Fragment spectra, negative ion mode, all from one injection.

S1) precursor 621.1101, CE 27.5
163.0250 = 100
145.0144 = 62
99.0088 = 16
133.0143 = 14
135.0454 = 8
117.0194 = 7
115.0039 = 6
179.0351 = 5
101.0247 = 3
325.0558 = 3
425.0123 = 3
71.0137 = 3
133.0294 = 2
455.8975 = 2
Tentative composition C27H25O17-.
Peak assignments: 99.0088 = C4H3O3-; 115.0039 = C4H3O4-; 117.0194 = C4H5O4-; 133.0143 = C4H5O5-; 135.0454 = C8H7O2-; 145.0144 = C5H5O5-; 163.0250 = C5H7O6-; 179.0351 = C9H7O4-
Structure candidates for C27H26O17 [M-H]-, most likely first: 10% Clerodendrin, O=C(O)C1OC(OC2C(Oc3cc(O)c4c(=O)cc(-c5ccc(O)cc5)oc4c3)OC(C(=O)O)C(O)C2O)C(O)C(O)C1O; 5% HY-N7270, O=C(O)C1OC(OC2(c3cc(O)c4c(=O)cc(-c5ccc(O)cc5)oc4c3)OC(C(=O)O)C(O)C(O)C2O)C(O)C(O)C1O; 4% Genistein 4',7-O-diglucuronide, O=C(O)C1OC(Oc2ccc(-c3coc4cc(OC5OC(C(=O)O)C(O)C(O)C5O)cc(O)c4c3=O)cc2)C(O)C(O)C1O; 4% O=C(O)C1OC(OC2C(Oc3ccc4c(=O)cc(-c5ccc(O)c(O)c5)oc4c3)OC(C(=O)O)C(O)C2O)C(O)C(O)C1O; 77% something else

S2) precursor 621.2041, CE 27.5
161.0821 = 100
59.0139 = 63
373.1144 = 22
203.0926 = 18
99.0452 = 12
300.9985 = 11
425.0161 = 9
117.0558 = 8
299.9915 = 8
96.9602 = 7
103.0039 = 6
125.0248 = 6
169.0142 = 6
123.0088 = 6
Formula only (level 4): C26H38O17, [M-H]-.
Peak assignments: 59.0139 = C2H3O2-; 99.0452 = C5H7O2-; 103.0039 = C3H3O4-; 117.0558 = C5H9O3-; 125.0248 = C6H5O3-; 161.0821 = C7H13O4-; 169.0142 = C7H5O5-; 203.0926 = C9H15O5-; 373.1144 = C16H21O10-

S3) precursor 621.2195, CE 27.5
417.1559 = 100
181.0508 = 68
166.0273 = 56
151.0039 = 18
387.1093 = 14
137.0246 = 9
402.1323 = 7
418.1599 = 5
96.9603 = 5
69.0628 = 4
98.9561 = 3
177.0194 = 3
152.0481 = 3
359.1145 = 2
Ion C30H37O14-, likely [M-H]- of C30H38O14; structure open.
Peak assignments: 137.0246 = C7H5O3-; 166.0273 = C8H6O4-•; 181.0508 = C9H9O4-; 387.1093 = C20H19O8-; 417.1559 = C22H25O8-
Structure candidates for C30H38O14 [M-H]-, most likely first: 26% COc1cc(C2OCC3C(c4cc(OC)c(OC5OC(COC(C)=O)C(O)C(O)C5O)c(OC)c4)OCC23)cc(OC)c1O; 74% something else

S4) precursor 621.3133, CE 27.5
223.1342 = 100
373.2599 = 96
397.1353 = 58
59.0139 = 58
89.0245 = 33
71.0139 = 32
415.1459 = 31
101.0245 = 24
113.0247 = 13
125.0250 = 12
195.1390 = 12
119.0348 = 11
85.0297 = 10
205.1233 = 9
Tentative composition C29H49O14-.
Peak assignments: 59.0139 = C2H3O2-; 71.0139 = C3H3O2-; 85.0297 = C4H5O2-; 89.0245 = C3H5O3-; 101.0245 = C4H5O3-; 113.0247 = C5H5O3-; 119.0348 = C4H7O4-; 125.0250 = C6H5O3-; 195.1390 = C12H19O2-; 205.1233 = C13H17O2-; 223.1342 = C13H19O3-; 373.2599 = C20H37O6-; 397.1353 = C15H25O12-; 415.1459 = C15H27O13-

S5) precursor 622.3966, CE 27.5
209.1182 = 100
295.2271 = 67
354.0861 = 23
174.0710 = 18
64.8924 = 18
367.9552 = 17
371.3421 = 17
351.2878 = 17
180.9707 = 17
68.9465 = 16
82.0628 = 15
No annotation.

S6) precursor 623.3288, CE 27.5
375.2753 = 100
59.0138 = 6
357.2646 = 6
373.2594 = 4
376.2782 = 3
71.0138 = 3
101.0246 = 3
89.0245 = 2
Tentative composition C29H51O14-.
Peak assignments: 59.0138 = C2H3O2-; 357.2646 = C20H37O5-; 375.2753 = C20H39O6-

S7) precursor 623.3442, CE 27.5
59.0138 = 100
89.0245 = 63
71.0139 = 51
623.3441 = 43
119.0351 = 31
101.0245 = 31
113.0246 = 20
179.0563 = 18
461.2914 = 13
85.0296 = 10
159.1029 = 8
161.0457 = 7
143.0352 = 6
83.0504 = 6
Ion C33H51O11-, likely [M-H]- of C33H52O11; structure open.
Peak assignments: 59.0138 = C2H3O2-; 71.0139 = C3H3O2-; 83.0504 = C5H7O-; 85.0296 = C4H5O2-; 89.0245 = C3H5O3-; 101.0245 = C4H5O3-; 113.0246 = C5H5O3-; 119.0351 = C4H7O4-; 143.0352 = C6H7O4-; 159.1029 = C8H15O3-; 161.0457 = C6H9O5-; 179.0563 = C6H11O6-; 461.2914 = C27H41O6-; 623.3441 = C33H51O11- precursor
Structure candidates for C33H52O11 [M-H]-, most likely first: 13% CC(C)(O)CCC(O)C(C)(O)C1CC=C2C3=C(CCC21C)C1(C)CC(O)C(OC2OC(CO)C(O)C(O)C2O)CC1C(=O)C3 (in silico); 5% CC(C)(O)CCC(O)C(C)(O)C1CC=C2C3=C(CCC21C)C1(C)CC(OC2OC(CO)C(O)C(O)C2O)C(O)CC1C(=O)C3 (in silico); 82% something else

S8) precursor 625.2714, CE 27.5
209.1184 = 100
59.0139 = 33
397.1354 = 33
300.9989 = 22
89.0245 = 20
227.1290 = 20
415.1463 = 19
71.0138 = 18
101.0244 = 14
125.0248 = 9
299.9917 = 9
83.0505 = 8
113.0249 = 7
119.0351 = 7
Composition C27H45O16-; not identified further.
Peak assignments: 59.0139 = C2H3O2-; 71.0138 = C3H3O2-; 83.0505 = C5H7O-; 89.0245 = C3H5O3-; 101.0244 = C4H5O3-; 113.0249 = C5H5O3-; 119.0351 = C4H7O4-; 125.0248 = C6H5O3-; 209.1184 = C12H17O3-; 227.1290 = C12H19O4-; 397.1354 = C15H25O12-; 415.1463 = C15H27O13-

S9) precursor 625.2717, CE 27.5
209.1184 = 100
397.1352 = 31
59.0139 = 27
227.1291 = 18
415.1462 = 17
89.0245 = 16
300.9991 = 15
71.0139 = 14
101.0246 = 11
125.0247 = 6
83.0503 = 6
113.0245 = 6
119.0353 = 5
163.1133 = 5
Composition C27H45O16-; not identified further.
Peak assignments: 59.0139 = C2H3O2-; 71.0139 = C3H3O2-; 83.0503 = C5H7O-; 89.0245 = C3H5O3-; 101.0246 = C4H5O3-; 113.0245 = C5H5O3-; 119.0353 = C4H7O4-; 125.0247 = C6H5O3-; 163.1133 = C11H15O-; 209.1184 = C12H17O3-; 227.1291 = C12H19O4-; 397.1352 = C15H25O12-; 415.1462 = C15H27O13-

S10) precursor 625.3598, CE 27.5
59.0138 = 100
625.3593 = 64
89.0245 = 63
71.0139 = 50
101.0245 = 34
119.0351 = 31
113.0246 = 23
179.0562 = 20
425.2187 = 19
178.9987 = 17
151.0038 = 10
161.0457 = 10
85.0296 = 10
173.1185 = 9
Ion C33H53O11-, likely [M-H]- of C33H54O11; structure open. Likely class: Steroids and steroid derivatives.
Peak assignments: 59.0138 = C2H3O2-; 71.0139 = C3H3O2-; 85.0296 = C4H5O2-; 89.0245 = C3H5O3-; 101.0245 = C4H5O3-; 113.0246 = C5H5O3-; 119.0351 = C4H7O4-; 161.0457 = C6H9O5-; 173.1185 = C9H17O3-; 179.0562 = C6H11O6-; 425.2187 = C22H33O8-; 625.3593 = C33H53O11- precursor

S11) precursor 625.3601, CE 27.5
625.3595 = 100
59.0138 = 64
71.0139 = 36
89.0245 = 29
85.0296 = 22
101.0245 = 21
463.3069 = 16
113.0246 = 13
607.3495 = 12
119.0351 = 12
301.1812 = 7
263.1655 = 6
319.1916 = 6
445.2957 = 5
Ion C33H53O11-, likely [M-H]- of C33H54O11; structure open.
Peak assignments: 59.0138 = C2H3O2-; 71.0139 = C3H3O2-; 85.0296 = C4H5O2-; 89.0245 = C3H5O3-; 101.0245 = C4H5O3-; 113.0246 = C5H5O3-; 119.0351 = C4H7O4-; 263.1655 = C16H23O3-; 301.1812 = C19H25O3-; 319.1916 = C19H27O4-; 445.2957 = C27H41O5-; 463.3069 = C27H43O6-; 607.3495 = C33H51O10- (loss of H2O); 625.3595 = C33H53O11- precursor

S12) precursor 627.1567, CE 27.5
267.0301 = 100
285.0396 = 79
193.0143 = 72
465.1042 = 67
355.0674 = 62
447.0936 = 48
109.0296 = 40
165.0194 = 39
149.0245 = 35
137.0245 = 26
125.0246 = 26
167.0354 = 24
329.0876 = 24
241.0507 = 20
Ion C27H31O17-, likely [M-H]- of C27H32O17; structure open.
Peak assignments: 109.0296 = C6H5O2-; 125.0246 = C6H5O3-; 137.0245 = C7H5O3-; 149.0245 = C8H5O3-; 165.0194 = C8H5O4-; 167.0354 = C8H7O4-; 193.0143 = C9H5O5-; 241.0507 = C14H9O4-; 329.0876 = C14H17O9-; 355.0674 = C15H15O10-; 447.0936 = C21H19O11-; 465.1042 = C21H21O12-

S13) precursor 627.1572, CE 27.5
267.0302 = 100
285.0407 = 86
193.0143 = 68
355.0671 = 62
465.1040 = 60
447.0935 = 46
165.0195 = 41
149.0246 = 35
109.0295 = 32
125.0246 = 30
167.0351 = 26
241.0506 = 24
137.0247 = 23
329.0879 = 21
Ion C27H31O17-, likely [M-H]- of C27H32O17; structure open.
Peak assignments: 109.0295 = C6H5O2-; 125.0246 = C6H5O3-; 137.0247 = C7H5O3-; 149.0246 = C8H5O3-; 165.0195 = C8H5O4-; 167.0351 = C8H7O4-; 193.0143 = C9H5O5-; 241.0506 = C14H9O4-; 285.0407 = C15H9O6-; 329.0879 = C14H17O9-; 355.0671 = C15H15O10-; 447.0935 = C21H19O11-; 465.1040 = C21H21O12-

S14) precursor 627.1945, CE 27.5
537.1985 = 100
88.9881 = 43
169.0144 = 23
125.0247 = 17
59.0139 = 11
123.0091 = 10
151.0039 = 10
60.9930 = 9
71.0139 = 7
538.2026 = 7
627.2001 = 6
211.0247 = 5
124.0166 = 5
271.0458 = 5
Composition C28H35O16-; not identified further.
Peak assignments: 59.0139 = C2H3O2-; 60.9930 = CHO3-; 71.0139 = C3H3O2-; 88.9881 = C2HO4-; 125.0247 = C6H5O3-; 169.0144 = C7H5O5-; 211.0247 = C9H7O6-; 271.0458 = C11H11O8-; 537.1985 = C26H33O12- (loss of C2H2O4); 627.2001 = C28H35O16- precursor

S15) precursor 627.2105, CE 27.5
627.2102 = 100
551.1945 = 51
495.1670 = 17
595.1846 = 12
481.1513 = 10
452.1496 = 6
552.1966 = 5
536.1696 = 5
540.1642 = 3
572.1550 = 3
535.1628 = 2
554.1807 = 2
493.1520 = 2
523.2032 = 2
Unknown.

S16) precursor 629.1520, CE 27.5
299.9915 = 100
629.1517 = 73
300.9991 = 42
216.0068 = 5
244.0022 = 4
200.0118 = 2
Ion C30H29O15-, likely [M-H]- of C30H30O15; structure open.
Structure candidates for C30H30O15 [M-H]-, most likely first: 13% CC(C)(O)C1CC=C(C(=O)OCC2OC(Oc3cc4c(=O)oc5c(O)c(O)cc6c(=O)oc(c3O)c4c56)C(O)C(O)C2O)CC1 (in silico); 87% something else

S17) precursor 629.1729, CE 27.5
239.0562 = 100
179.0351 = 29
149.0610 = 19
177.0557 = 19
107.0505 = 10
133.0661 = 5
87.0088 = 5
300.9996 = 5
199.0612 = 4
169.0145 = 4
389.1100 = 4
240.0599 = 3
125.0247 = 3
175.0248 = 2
Tentative composition C27H33O17-.
Peak assignments: 87.0088 = C3H3O3-; 107.0505 = C7H7O-; 133.0661 = C9H9O-; 149.0610 = C9H9O2-; 169.0145 = C7H5O5-; 177.0557 = C10H9O3-; 179.0351 = C9H7O4-; 199.0612 = C9H11O5-; 239.0562 = C11H11O6-

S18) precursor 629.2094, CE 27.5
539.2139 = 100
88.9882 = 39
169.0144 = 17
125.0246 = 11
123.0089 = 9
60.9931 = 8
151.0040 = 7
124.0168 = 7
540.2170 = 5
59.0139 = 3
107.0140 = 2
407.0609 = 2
Tentative composition C28H37O16-.
Peak assignments: 60.9931 = CHO3-; 88.9882 = C2HO4-; 125.0246 = C6H5O3-; 169.0144 = C7H5O5-; 539.2139 = C26H35O12- (loss of C2H2O4)

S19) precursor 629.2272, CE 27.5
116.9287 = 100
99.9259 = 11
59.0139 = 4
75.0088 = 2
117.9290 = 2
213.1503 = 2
No annotation.

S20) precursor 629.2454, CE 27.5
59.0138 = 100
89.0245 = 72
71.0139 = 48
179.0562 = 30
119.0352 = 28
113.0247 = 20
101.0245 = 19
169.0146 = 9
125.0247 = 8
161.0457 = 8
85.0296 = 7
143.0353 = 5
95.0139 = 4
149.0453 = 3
Composition C29H41O15-; not identified further.
Peak assignments: 59.0138 = C2H3O2-; 71.0139 = C3H3O2-; 85.0296 = C4H5O2-; 89.0245 = C3H5O3-; 101.0245 = C4H5O3-; 113.0247 = C5H5O3-; 119.0352 = C4H7O4-; 125.0247 = C6H5O3-; 143.0353 = C6H7O4-; 161.0457 = C6H9O5-; 169.0146 = C7H5O5-; 179.0562 = C6H11O6-

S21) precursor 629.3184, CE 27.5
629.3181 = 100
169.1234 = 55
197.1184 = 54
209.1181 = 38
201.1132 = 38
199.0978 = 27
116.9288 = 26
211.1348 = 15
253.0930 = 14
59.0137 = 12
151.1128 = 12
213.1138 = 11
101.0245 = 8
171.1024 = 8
Composition C31H49O13-; not identified further.
Peak assignments: 59.0137 = C2H3O2-; 101.0245 = C4H5O3-; 151.1128 = C10H15O-; 169.1234 = C10H17O2-; 171.1024 = C9H15O3-; 197.1184 = C11H17O3-; 199.0978 = C10H15O4-; 201.1132 = C10H17O4-; 209.1181 = C12H17O3-; 211.1348 = C12H19O3-; 213.1138 = C11H17O4-; 253.0930 = C9H17O8-; 629.3181 = C31H49O13- precursor

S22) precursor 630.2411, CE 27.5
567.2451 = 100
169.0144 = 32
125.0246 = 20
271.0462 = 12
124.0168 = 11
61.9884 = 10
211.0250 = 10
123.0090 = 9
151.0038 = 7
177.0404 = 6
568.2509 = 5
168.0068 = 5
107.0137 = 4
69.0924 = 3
Formula only (level 4): ion C28H40NO15-; adduct uncertain.
Peak assignments: 124.0168 = C6H4O3-•; 125.0246 = C6H5O3-; 169.0144 = C7H5O5-; 177.0404 = C6H9O6-; 211.0250 = C9H7O6-; 271.0462 = C11H11O8-

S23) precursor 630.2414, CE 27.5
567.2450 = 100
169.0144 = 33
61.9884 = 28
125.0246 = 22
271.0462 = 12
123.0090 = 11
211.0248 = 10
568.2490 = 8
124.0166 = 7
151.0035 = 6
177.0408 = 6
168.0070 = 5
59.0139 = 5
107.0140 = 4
The ion is best explained as C28H40NO15-.
Peak assignments: 59.0139 = C2H3O2-; 125.0246 = C6H5O3-; 169.0144 = C7H5O5-; 177.0408 = C6H9O6-; 211.0248 = C9H7O6-; 271.0462 = C11H11O8-

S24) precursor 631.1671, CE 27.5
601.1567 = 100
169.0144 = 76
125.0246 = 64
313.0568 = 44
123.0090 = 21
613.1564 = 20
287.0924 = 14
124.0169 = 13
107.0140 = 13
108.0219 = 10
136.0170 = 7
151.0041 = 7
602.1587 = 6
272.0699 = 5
Ion C30H31O15-, likely [M-H]- of C30H32O15; structure open.
Peak assignments: 108.0219 = C6H4O2-•; 124.0169 = C6H4O3-•; 125.0246 = C6H5O3-; 169.0144 = C7H5O5-; 287.0924 = C16H15O5-; 313.0568 = C13H13O9-; 601.1567 = C29H29O14- (loss of CH2O); 613.1564 = C30H29O14- (loss of H2O)

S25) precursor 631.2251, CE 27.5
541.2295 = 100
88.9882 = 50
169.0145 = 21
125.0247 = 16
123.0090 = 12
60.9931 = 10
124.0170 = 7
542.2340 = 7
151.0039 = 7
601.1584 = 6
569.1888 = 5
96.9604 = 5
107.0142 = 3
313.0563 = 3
Tentative composition C28H39O16-.
Peak assignments: 60.9931 = CHO3-; 88.9882 = C2HO4-; 125.0247 = C6H5O3-; 169.0145 = C7H5O5-; 541.2295 = C26H37O12- (loss of C2H2O4); 569.1888 = C26H33O14- (loss of C2H6O2)

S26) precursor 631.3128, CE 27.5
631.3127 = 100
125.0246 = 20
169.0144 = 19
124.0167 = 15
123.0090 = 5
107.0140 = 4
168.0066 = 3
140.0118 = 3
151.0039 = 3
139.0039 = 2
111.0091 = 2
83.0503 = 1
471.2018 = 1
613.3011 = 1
Ion C34H47O11-, likely [M-H]- of C34H48O11; structure open.
Peak assignments: 83.0503 = C5H7O-; 111.0091 = C5H3O3-; 124.0167 = C6H4O3-•; 125.0246 = C6H5O3-; 140.0118 = C6H4O4-•; 168.0066 = C7H4O5-•; 169.0144 = C7H5O5-; 471.2018 = C26H31O8-; 613.3011 = C34H45O10- (loss of H2O); 631.3127 = C34H47O11- precursor

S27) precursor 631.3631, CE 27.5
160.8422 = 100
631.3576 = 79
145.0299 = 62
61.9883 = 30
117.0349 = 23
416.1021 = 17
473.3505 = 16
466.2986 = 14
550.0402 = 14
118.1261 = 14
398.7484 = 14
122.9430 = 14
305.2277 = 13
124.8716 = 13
No annotation.

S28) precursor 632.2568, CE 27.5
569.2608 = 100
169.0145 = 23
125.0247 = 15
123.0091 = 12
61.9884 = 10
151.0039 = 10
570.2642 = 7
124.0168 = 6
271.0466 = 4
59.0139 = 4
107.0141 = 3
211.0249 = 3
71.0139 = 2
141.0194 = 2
Precursor ion composition C28H42NO15-; no structure assigned.
Peak assignments: 125.0247 = C6H5O3-; 169.0145 = C7H5O5-; 271.0466 = C11H11O8-

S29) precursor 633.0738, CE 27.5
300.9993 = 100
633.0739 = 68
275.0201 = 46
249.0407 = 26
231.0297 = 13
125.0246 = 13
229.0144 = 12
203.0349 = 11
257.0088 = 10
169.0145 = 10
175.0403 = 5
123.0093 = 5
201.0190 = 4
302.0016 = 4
Ion C27H21O18-, likely [M-H]- of C27H22O18; structure open. Likely class: Tannins.
Peak assignments: 125.0246 = C6H5O3-; 169.0145 = C7H5O5-; 175.0403 = C10H7O3-; 203.0349 = C11H7O4-; 231.0297 = C12H7O5-; 249.0407 = C12H9O6-; 275.0201 = C13H7O7-; 633.0739 = C27H21O18- precursor

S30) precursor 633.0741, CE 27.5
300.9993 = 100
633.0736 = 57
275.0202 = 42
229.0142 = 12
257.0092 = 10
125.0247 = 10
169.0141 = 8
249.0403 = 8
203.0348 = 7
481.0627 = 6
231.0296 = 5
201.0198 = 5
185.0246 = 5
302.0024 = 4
Ion C27H21O18-, likely [M-H]- of C27H22O18; structure open.
Peak assignments: 125.0247 = C6H5O3-; 169.0141 = C7H5O5-; 203.0348 = C11H7O4-; 231.0296 = C12H7O5-; 249.0403 = C12H9O6-; 275.0202 = C13H7O7-; 481.0627 = C20H17O14-; 633.0736 = C27H21O18- precursor

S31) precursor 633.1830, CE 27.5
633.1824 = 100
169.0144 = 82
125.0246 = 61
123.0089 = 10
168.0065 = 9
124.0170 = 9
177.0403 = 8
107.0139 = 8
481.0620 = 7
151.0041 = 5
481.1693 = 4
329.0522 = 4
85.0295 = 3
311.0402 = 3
Ion C30H33O15-, likely [M-H]- of C30H34O15; structure open.
Peak assignments: 85.0295 = C4H5O2-; 124.0170 = C6H4O3-•; 125.0246 = C6H5O3-; 168.0065 = C7H4O5-•; 169.0144 = C7H5O5-; 177.0403 = C6H9O6-; 329.0522 = C13H13O10-; 481.0620 = C20H17O14-; 633.1824 = C30H33O15- precursor

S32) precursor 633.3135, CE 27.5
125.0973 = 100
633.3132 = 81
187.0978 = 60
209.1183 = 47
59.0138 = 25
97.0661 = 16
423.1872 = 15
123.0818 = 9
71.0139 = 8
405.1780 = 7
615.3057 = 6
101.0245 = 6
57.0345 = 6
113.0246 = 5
Ion C30H49O14-, likely [M-H]- of C30H50O14; structure open.
Peak assignments: 57.0345 = C3H5O-; 59.0138 = C2H3O2-; 71.0139 = C3H3O2-; 97.0661 = C6H9O-; 101.0245 = C4H5O3-; 113.0246 = C5H5O3-; 123.0818 = C8H11O-; 125.0973 = C8H13O-; 187.0978 = C9H15O4-; 209.1183 = C12H17O3-; 405.1780 = C18H29O10-; 423.1872 = C18H31O11-; 633.3132 = C30H49O14- precursor

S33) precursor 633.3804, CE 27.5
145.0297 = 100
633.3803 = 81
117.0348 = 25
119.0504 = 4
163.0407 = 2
Ion C39H53O7-, likely [M-H]- of C39H54O7; structure open.
Peak assignments: 117.0348 = C8H5O-; 145.0297 = C9H5O2-; 633.3803 = C39H53O7- precursor
Structure candidates for C39H54O7 [M-H]-, most likely first: 18% 3-O-trans-p-coumaroyltormentic acid, CC1CCC2(C(=O)O)CCC3(C)C(=CCC4C5(C)CC(O)C(OC(=O)C=Cc6ccc(O)cc6)C(C)(C)C5CCC43C)C2C1(C)O; 4% 3-O-Coumaroylarjunolic acid, CC1(C)CCC2(C(=O)O)CCC3(C)C(=CCC4C5(C)CC(O)C(OC(=O)C=Cc6ccc(O)cc6)C(C)(CO)C5CCC43C)C2C1; 3% CC12C=C3CC(=O)C4C(C)(COC(=O)C=Cc5ccc(O)cc5)C(O)CCC4(C)C3CCC1C1(C)CCC(O)C(C)(CO)C1CC2; 75% something else

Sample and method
Source given for the study: Stachyurus yunnanensis
Acquired on: Q Exactive
Data set: Reference metabolome of Stachyurus yunnanensis, several tissues, redundant spectra removed
